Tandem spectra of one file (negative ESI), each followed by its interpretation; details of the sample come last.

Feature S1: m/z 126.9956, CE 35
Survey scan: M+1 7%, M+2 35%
{41.0029, 0.136} C2HO-
{41.9981, 0.115}
{46.9869, 0.019}
{83.0498, 0.067}
{91.0185, 0.081}
{126.9950, 1.000} precursor
C6H4ClO-; most likely C6H5ClO as [M-H]-. No structure assigned. RT 3.0 min.
Chance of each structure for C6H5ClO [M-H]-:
- 2-Chlorophenol, Oc1ccccc1Cl, p=0.31
- 4-Chlorophenol, Oc1ccc(Cl)cc1, p=0.26
- 3-Chlorophenol, Oc1cccc(Cl)c1, p=0.25
- 6-chlorohexa-2,4-diyn-1-ol, OCC#CC#CCCl, p=0.06
- not listed, p=0.12

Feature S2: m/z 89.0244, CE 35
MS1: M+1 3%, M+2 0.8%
{41.0029, 0.319} C2HO-
{43.0185, 1.000} C2H3O-
{59.0134, 0.031}
{89.0240, 0.444} precursor
Composition C3H5O3-; not identified further. RT 3.0 min.

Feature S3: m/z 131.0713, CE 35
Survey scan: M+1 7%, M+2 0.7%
{41.0029, 0.056} C2HO-
{44.9978, 0.063} CHO2-
{55.0185, 0.063} C3H3O-
{57.0342, 0.120} C3H5O-
{59.0134, 0.283} C2H3O2-
{69.0342, 0.193} C4H5O-
{71.0498, 0.139} C4H7O-
{85.0291, 0.121} C4H5O2-
{85.0654, 1.000} C5H9O-
{87.0447, 0.438} C4H7O2-
{113.0603, 0.033}
{131.0707, 0.342} precursor
Composition C6H11O3-; not identified further. RT 3.0 min.

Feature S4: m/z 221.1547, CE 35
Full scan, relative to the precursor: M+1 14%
{50.8943, 0.022}
{59.0134, 0.172} C2H3O2-
{73.0291, 0.066} C3H5O2-
{123.9015, 0.044}
{151.0549, 0.023}
{164.0836, 0.044} C10H12O2-•
{205.1227, 0.037} C13H17O2-
{221.1537, 1.000} precursor
C14H21O2-; most likely C14H22O2 as [M-H]-. No structure assigned. Likely class: Benzene and substituted derivatives. RT 3.0 min.
Chance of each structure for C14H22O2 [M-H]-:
- 2,5-Di-tert-butylhydroquinone, CC(C)(C)c1cc(O)c(C(C)(C)C)cc1O, p=0.41
- 2,6-Di-tert-butylhydroquinone, CC(C)(C)c1cc(O)cc(C(C)(C)C)c1O, p=0.28
- 3,5-ditert-butylbenzene-1,2-diol, CC(C)(C)c1cc(O)c(O)c(C(C)(C)C)c1, p=0.03
- not listed, p=0.28

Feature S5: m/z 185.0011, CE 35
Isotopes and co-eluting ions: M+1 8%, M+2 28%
{126.9950, 1.000} C6H4ClO-
C8H6ClO3-; most likely C8H7ClO3 as [M-H]-. No structure assigned. RT 3.0 min.
Chance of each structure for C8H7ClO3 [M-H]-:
- 4-Chlorophenoxyacetic Acid, O=C(O)COc1ccc(Cl)cc1, p=0.41
- 2-chlorophenoxyacetic acid, O=C(O)COc1ccccc1Cl, p=0.10
- 3-Chlorophenoxyacetic acid, O=C(O)COc1cccc(Cl)c1, p=0.07
- not listed, p=0.42

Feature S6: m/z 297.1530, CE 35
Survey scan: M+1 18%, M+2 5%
{52.9737, 0.034}
{59.0135, 0.057} C2H3O2-
{68.9955, 0.032}
{78.9587, 0.095}
{116.1573, 0.035}
{135.0305, 0.188}
{183.0113, 1.000} C8H7O3S-
{184.0192, 0.193} C8H8O3S-•
{184.0779, 0.035}
{297.1520, 0.886} precursor
C16H25O3S-; most likely C16H26O3S as [M-H]-. No structure assigned. RT 3.0 min.
Chance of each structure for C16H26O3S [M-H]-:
- 4-decan-2-ylbenzenesulfonic acid, CCCCCCCCC(C)c1ccc(S(=O)(=O)O)cc1, p=0.06
- 4-decan-3-ylbenzenesulfonic acid, CCCCCCCC(CC)c1ccc(S(=O)(=O)O)cc1, p=0.06
- not listed, p=0.88

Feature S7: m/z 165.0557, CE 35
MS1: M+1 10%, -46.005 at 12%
{41.9981, 0.150}
{44.9978, 0.146} CHO2-
{59.0135, 0.034}
{65.9983, 0.043}
{72.9927, 1.000} C2HO3-
{74.0006, 0.056}
{74.9904, 0.111}
{91.0217, 0.031}
{91.0548, 0.104} C7H7-
{92.0263, 0.142}
{93.0011, 0.064}
{93.0343, 0.062}
{101.0392, 0.170} C8H5-
{117.0342, 0.080} C8H5O-
{119.0497, 0.656} C8H7O-
{121.0290, 0.355}
{122.0358, 0.058}
{147.0445, 0.798} C9H7O2-
{149.0088, 0.087}
{165.0551, 0.204} precursor
Level 3: C9H10O3 | [M-H]- | 3-phenyllactic acid or isomer | O=C(O)C(O)Cc1ccccc1. (Phenylpropanoids and polyketides > Phenylpropanoic acids). RT 3.0 min.

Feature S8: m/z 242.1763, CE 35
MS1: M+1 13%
{58.0294, 0.104} C2H4NO-
{58.9317, 0.103}
{59.0134, 0.412} C2H3O2-
{61.9881, 0.140}
{68.9953, 0.458}
{80.0490, 0.106}
{98.1121, 0.117}
{112.9850, 0.426}
{159.0774, 0.132}
{162.0556, 0.327}
{181.1592, 0.750} C12H21O-
{224.1651, 0.163} C13H22NO2-
{225.1488, 0.588} C13H21O3-
{242.1752, 1.000} precursor
Composition C13H24NO3-; not identified further. Likely class: Fatty Acyls. RT 3.0 min.

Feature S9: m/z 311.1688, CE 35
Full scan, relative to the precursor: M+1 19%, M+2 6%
{68.9953, 0.068}
{79.9569, 0.051}
{112.9850, 0.101}
{170.0033, 0.033}
{183.0114, 1.000} C8H7O3S-
{184.0192, 0.195} C8H8O3S-•
{197.0270, 0.056} C9H9O3S-
{311.1678, 0.875} precursor
C17H27O3S-; most likely C17H28O3S as [M-H]-. No structure assigned. Likely class: Benzene and substituted derivatives. RT 3.0 min.
Chance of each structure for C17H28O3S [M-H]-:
- 4-undecan-3-ylbenzenesulfonic acid, CCCCCCCCC(CC)c1ccc(S(=O)(=O)O)cc1, p=0.13
- 4-undecan-6-ylbenzenesulfonic acid, CCCCCC(CCCCC)c1ccc(S(=O)(=O)O)cc1, p=0.11
- C11-LAS, CCCCCCC(CCCC)c1ccc(S(=O)(=O)O)cc1, p=0.07
- 4-undecan-2-ylbenzenesulfonic acid, CCCCCCCCCC(C)c1ccc(S(=O)(=O)O)cc1, p=0.07
- not listed, p=0.62

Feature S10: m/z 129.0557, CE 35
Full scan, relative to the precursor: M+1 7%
{41.0028, 0.490} C2HO-
{41.0141, 0.150}
{41.9981, 0.554}
{55.0185, 0.305} C3H3O-
{57.0342, 1.000} C3H5O-
{59.0134, 0.285} C2H3O2-
{67.0185, 0.870} C4H3O-
{85.0290, 0.311} C4H5O2-
{85.0654, 0.269} C5H9O-
{87.0083, 0.369} C3H3O3-
{129.0551, 0.489} precursor
Composition C6H9O3-; not identified further. RT 3.0 min.

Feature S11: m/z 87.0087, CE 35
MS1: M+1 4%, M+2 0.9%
{41.0029, 1.000} C2HO-
{41.9981, 0.035}
{44.9978, 0.049} CHO2-
{59.0134, 0.050} C2H3O2-
{87.0083, 0.314} precursor
Composition C3H3O3-; not identified further. RT 3.0 min.

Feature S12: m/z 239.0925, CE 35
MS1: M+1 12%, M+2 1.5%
{57.0342, 0.052} C3H5O-
{59.0134, 0.385} C2H3O2-
{61.9880, 0.050}
{69.0342, 0.091} C4H5O-
{71.0134, 0.135} C3H3O2-
{74.9903, 0.582}
{89.0240, 0.282} C3H5O3-
{91.0216, 0.362}
{93.0008, 0.233}
{101.0602, 0.061} C5H9O2-
{107.0498, 0.096} C7H7O-
{135.0813, 0.088} C9H11O-
{146.9663, 0.037}
{149.0090, 0.118}
{149.0968, 0.078} C10H13O-
{151.1122, 1.000} C10H15O-
{154.0631, 0.068}
{173.9217, 0.044}
{195.1019, 0.843} C11H15O3-
{195.1385, 0.169}
{223.0274, 0.476}
{236.9783, 0.042}
{239.0910, 0.053} precursor
C12H15O5-; most likely C12H16O5 as [M-H]-. No structure assigned. RT 3.0 min.
Chance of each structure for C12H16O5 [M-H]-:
- CMPF, CCCc1oc(CCC(=O)O)c(C(=O)O)c1C, p=0.30
- 2-carboxyethyl-5-furanpentanoic acid, O=C(O)CCCCc1ccc(CCC(=O)O)o1, p=0.04
- 5-(2-carboxyethyl)-3-methyl-4-propylfuran-2-carboxylic acid, CCCc1c(CCC(=O)O)oc(C(=O)O)c1C, p=0.04
- not listed, p=0.62

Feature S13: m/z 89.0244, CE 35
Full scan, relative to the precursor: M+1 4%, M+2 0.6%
{41.0029, 0.326} C2HO-
{43.0185, 1.000} C2H3O-
{59.0134, 0.034}
{71.0135, 0.035}
{89.0240, 0.508} precursor
Composition C3H5O3-; not identified further. RT 3.1 min.

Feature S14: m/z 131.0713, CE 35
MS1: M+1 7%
{44.9978, 0.046} CHO2-
{55.0185, 0.049} C3H3O-
{57.0342, 0.082} C3H5O-
{59.0134, 0.131} C2H3O2-
{69.0342, 0.198} C4H5O-
{71.0499, 0.059} C4H7O-
{83.0498, 0.031}
{85.0291, 0.093} C4H5O2-
{85.0655, 1.000} C5H9O-
{87.0447, 0.284} C4H7O2-
{131.0708, 0.311} precursor
Composition C6H11O3-; not identified further. RT 3.1 min.

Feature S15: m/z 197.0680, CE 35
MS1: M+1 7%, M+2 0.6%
{41.9981, 1.000} CNO-
{59.0134, 0.220} C2H3O2-
{82.0168, 0.030}
{97.0402, 0.059} C4H5N2O-
{197.0672, 0.070} precursor
C7H9N4O3-; most likely C7H10N4O3 as [M-H]-. No structure assigned. RT 3.1 min.

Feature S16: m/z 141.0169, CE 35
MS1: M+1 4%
{59.0134, 1.000} C2H3O2-
Composition C4H6NaO4-; not identified further. Another ion of the same compound would help confirm this. RT 3.1 min.

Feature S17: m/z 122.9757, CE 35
{59.0134, 0.064} C2H3O2-
{64.9699, 0.035}
{79.9569, 1.000}
{94.9804, 0.195} CH3O3S-
{122.9752, 0.120} precursor
C2H3O4S-; most likely C2H4O4S as [M-H]-. No structure assigned. Likely class: Organic sulfonic acids and derivatives. RT 3.1 min.
Chance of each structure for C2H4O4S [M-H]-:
- Sulfoacetaldehyde, O=CCS(=O)(=O)O, p=0.48
- oxirane-2-sulfonic acid, O=S(=O)(O)C1CO1, p=0.04
- not listed, p=0.48

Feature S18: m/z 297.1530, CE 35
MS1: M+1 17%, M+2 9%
{59.0135, 0.082} C2H3O2-
{78.9587, 0.093}
{79.9571, 0.074}
{83.0499, 0.038}
{102.8770, 0.035}
{112.9852, 0.034}
{183.0114, 1.000} C8H7O3S-
{184.0191, 0.242} C8H8O3S-•
{244.0069, 0.035}
{297.1521, 0.838} precursor
C16H25O3S-; most likely C16H26O3S as [M-H]-. No structure assigned. Likely class: Benzene and substituted derivatives. RT 3.1 min.
Chance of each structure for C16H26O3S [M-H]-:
- 4-decan-3-ylbenzenesulfonic acid, CCCCCCCC(CC)c1ccc(S(=O)(=O)O)cc1, p=0.11
- 4-decan-2-ylbenzenesulfonic acid, CCCCCCCCC(C)c1ccc(S(=O)(=O)O)cc1, p=0.07
- 4-decylbenzenesulfonic acid, CCCCCCCCCCc1ccc(S(=O)(=O)O)cc1, p=0.05
- 4-decan-5-ylbenzenesulfonic acid, CCCCCC(CCCC)c1ccc(S(=O)(=O)O)cc1, p=0.04
- C10-LAS, CCCCCCC(CCC)c1ccc(S(=O)(=O)O)cc1, p=0.04
- not listed, p=0.69

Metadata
Organism or sample type: Homo sapiens
Acquired on: Thermo Orbitrap Fusion Lumos Tribrid
Study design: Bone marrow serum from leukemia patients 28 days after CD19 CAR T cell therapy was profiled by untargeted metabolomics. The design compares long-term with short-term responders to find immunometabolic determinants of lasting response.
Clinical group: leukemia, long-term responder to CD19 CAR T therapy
Material: bone marrow serum
Method: HILIC negative
Time: day 28 after CAR T infusion
Treatment: CD19 CAR T cell therapy
Title: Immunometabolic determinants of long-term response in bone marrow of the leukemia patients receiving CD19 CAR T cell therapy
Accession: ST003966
